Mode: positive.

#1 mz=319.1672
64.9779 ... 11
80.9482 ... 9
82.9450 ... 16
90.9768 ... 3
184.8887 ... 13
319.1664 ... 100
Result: Unknown. RT = 7.5 min

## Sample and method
Source: Rattus norvegicus
Acquired on: Q Exactive
Preparation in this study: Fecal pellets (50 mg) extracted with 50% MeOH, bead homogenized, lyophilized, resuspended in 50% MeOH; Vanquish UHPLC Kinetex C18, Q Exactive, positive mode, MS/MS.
Material: feces
Project: ONR RatStudy
